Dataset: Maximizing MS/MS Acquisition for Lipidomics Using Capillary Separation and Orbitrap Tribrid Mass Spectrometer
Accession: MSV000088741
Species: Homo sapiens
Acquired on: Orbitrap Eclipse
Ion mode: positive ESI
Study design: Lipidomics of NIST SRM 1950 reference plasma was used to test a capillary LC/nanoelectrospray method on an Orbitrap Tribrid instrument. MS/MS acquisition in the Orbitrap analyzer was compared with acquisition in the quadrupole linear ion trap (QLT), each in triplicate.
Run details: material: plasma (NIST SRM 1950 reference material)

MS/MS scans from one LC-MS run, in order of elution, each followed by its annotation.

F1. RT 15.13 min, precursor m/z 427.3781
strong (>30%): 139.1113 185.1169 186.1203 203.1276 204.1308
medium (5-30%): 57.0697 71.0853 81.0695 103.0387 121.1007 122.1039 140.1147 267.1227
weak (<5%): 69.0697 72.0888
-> Likely formula C26H50O4 ([M+H]+, ion C26H51O4+).
Ranked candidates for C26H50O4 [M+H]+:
- 0.10 bis (2ethylhexyl) sebacate, CCCCC(CC)COC(=O)CCCCCCCCC(=O)OCC(CC)CCCC
- 0.10 Dioctyl sebacate, CCCCCCCCOC(=O)CCCCCCCCC(=O)OCCCCCCCC
- 0.03 bis(6-methylheptyl) decanedioate, CC(C)CCCCCOC(=O)CCCCCCCCC(=O)OCCCCCC(C)C
- 0.77 something else

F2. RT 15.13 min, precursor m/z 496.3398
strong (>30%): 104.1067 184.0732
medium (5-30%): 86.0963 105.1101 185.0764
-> Level 3: LPC 16:0 | C24H50NO7P | [M+H]+.

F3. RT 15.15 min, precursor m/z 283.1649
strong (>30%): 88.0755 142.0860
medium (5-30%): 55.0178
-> Tentative composition C14H23N2O4+.

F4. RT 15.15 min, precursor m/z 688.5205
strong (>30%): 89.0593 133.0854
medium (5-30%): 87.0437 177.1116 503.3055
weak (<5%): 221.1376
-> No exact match. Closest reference: Polidocanol, CCCCCCCCCCCCOCCOCCOCCOCCOCCOCCOCCOCCOCCO ([M+NH4]+ 600.4681), shifted by +88.0524 (+C4H8O2). Formula C34H70O12, [M+NH4]+. The formula is firmer than the structure.

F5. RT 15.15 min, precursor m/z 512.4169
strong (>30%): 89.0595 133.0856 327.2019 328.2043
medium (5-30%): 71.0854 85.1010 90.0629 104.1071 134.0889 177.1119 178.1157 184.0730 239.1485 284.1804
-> Likely formula C26H54O8 ([M+NH4]+, ion C26H58NO8+).
Ranked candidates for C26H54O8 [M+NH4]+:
- 0.30 Dodecylheptaglycol, CCCCCCCCCCCCOCCOCCOCCOCCOCCOCCOCCO
- 0.05 CCCCCCCCCCC(C)OCCOCCOCCOCCOCCOCCOCCO (in silico)
- 0.65 something else

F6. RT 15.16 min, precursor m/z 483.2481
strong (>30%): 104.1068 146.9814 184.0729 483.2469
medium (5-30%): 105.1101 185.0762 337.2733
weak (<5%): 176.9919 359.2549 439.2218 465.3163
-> No annotation.

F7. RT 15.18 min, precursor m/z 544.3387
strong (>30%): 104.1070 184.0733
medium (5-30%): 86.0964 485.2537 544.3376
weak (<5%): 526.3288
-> Level 3: LPC 20:4 | C28H50NO7P | [M+H]+.

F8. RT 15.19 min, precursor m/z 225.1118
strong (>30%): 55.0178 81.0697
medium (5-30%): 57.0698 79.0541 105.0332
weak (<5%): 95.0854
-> Likely formula C12H16O4 ([M+H]+, ion C12H17O4+).
Ranked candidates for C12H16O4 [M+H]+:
- 0.08 (2-prop-2-enoyloxycyclohexyl) prop-2-enoate, C=CC(=O)OC1CCCCC1OC(=O)C=C
- 0.08 (4-prop-2-enoyloxycyclohexyl) prop-2-enoate, C=CC(=O)OC1CCC(OC(=O)C=C)CC1
- 0.03 (3-prop-2-enoyloxycyclohexyl) prop-2-enoate, C=CC(=O)OC1CCCC(OC(=O)C=C)C1
- 0.81 something else

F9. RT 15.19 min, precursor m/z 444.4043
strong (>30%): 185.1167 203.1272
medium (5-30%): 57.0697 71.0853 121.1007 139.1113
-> Likely formula C26H50O4 ([M+NH4]+, ion C26H54NO4+).
Ranked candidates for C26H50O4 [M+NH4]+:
- 0.22 bis (2ethylhexyl) sebacate, CCCCC(CC)COC(=O)CCCCCCCCC(=O)OCC(CC)CCCC
- 0.08 Dioctyl sebacate, CCCCCCCCOC(=O)CCCCCCCCC(=O)OCCCCCCCC
- 0.70 something else

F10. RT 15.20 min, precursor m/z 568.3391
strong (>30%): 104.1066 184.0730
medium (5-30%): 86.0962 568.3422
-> Fragments are those of a lysophosphatidylcholine. Mass fits LPC 22:6, C30H50NO7P, as [M+H]+. Double-bond position and branching are not determined.

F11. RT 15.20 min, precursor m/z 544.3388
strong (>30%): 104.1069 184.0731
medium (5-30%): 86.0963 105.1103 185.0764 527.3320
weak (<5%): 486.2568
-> [M+H]+ of LPC 20:4, C28H50NO7P (rule-based lipid annotation).

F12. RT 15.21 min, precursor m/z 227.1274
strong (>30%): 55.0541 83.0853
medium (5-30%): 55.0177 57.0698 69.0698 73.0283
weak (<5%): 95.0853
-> Likely formula C12H18O4 ([M+H]+, ion C12H19O4+).
Ranked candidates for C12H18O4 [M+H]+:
- 0.48 1,6-Bis(acryloyloxy)hexane, C=CC(=O)OCCCCCCOC(=O)C=C
- 0.07 (3-methyl-5-prop-2-enoyloxypentyl) prop-2-enoate, C=CC(=O)OCCC(C)CCOC(=O)C=C
- 0.04 2-prop-2-enoyloxyhexyl prop-2-enoate, C=CC(=O)OCC(CCCC)OC(=O)C=C
- 0.04 5-prop-2-enoyloxyhexyl prop-2-enoate, C=CC(=O)OCCCCC(C)OC(=O)C=C
- 0.37 something else

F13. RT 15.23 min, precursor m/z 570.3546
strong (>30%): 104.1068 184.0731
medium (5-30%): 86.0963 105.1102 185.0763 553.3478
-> Level 3: LPC 22:5 | C30H52NO7P | [M+H]+.

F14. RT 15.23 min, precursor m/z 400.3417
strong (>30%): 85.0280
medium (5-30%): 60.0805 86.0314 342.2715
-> Ion formula C23H46NO4+; adduct and structure open.

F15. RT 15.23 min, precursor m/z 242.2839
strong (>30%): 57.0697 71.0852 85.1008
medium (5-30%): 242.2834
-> Ion formula C16H36N+; adduct and structure open.

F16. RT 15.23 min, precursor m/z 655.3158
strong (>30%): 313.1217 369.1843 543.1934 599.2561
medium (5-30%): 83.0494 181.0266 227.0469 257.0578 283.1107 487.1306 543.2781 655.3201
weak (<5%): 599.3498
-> No annotation.

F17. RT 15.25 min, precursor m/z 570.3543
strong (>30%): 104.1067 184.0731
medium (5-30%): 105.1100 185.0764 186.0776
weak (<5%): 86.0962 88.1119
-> Lipid: LPC 22:5 (C30H52NO7P, [M+H]+).

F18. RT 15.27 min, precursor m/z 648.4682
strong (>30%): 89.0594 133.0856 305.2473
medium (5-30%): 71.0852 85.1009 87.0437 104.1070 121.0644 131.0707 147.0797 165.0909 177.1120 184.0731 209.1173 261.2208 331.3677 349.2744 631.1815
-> Ion formula C34H66NO10+; adduct and structure open.

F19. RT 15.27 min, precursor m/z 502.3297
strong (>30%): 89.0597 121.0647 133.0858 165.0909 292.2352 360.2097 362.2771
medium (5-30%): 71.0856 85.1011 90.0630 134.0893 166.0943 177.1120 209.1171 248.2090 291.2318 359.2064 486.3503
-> Ion formula C26H49NO6P+; adduct and structure open. Another ion of the same compound would help confirm this.

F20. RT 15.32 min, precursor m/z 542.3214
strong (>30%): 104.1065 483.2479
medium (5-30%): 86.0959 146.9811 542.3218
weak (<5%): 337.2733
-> Likely formula C26H50NO7P ([M+Na]+, ion C26H50NNaO7P+). Likely class: Glycerophospholipids.

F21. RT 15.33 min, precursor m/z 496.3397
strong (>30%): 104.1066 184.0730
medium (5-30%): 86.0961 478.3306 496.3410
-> Lipid: LPC 16:0 (C24H50NO7P, [M+H]+).

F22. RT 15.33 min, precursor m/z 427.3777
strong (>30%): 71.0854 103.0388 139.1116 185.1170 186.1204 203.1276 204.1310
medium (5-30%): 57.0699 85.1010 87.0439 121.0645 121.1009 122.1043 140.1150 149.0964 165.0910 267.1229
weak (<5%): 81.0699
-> Likely formula C26H50O4 ([M+H]+, ion C26H51O4+). Likely class: Fatty Acyls.
Ranked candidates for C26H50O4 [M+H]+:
- 0.10 bis (2ethylhexyl) sebacate, CCCCC(CC)COC(=O)CCCCCCCCC(=O)OCC(CC)CCCC
- 0.10 Dioctyl sebacate, CCCCCCCCOC(=O)CCCCCCCCC(=O)OCCCCCCCC
- 0.03 bis(6-methylheptyl) decanedioate, CC(C)CCCCCOC(=O)CCCCCCCCC(=O)OCCCCCC(C)C
- 0.77 something else

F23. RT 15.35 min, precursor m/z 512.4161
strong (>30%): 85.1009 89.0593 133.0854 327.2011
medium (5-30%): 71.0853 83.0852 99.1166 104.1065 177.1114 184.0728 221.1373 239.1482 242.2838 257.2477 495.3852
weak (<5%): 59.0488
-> Ion formula C26H58NO8+; adduct and structure open.

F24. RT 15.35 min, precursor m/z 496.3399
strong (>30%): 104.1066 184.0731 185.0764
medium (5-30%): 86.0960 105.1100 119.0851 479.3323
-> LPC 16:0, C24H50NO7P, [M+H]+; lysophosphatidylcholine by its class-specific fragments.

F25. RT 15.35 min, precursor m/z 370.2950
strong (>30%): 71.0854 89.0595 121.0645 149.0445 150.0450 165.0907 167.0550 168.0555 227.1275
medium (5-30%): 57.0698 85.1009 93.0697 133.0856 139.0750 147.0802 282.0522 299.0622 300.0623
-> Likely formula C21H36O4 ([M+NH4]+, ion C21H40NO4+).

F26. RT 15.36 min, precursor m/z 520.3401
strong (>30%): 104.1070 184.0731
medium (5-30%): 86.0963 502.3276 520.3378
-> Level 3: LPC 18:2 | C26H50NO7P | [M+H]+. The chain is known only by its carbons and double bonds.

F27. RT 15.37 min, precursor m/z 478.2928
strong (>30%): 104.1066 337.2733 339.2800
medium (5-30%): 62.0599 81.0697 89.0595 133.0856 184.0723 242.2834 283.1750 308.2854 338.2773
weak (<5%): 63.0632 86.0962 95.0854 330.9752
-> Ion formula C23H45NO7P+; adduct and structure open. Likely class: Glycerophospholipids.

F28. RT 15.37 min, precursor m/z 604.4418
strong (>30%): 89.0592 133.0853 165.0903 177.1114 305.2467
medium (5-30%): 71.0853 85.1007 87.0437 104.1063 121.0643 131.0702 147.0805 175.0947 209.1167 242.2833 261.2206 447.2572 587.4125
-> Ion formula C32H62NO9+; adduct and structure open.

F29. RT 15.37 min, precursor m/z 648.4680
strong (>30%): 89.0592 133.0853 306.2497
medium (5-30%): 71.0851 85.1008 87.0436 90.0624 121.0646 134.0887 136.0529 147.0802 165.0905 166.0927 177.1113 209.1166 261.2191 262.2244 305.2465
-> Likely formula C34H62O10 ([M+NH4]+, ion C34H66NO10+).
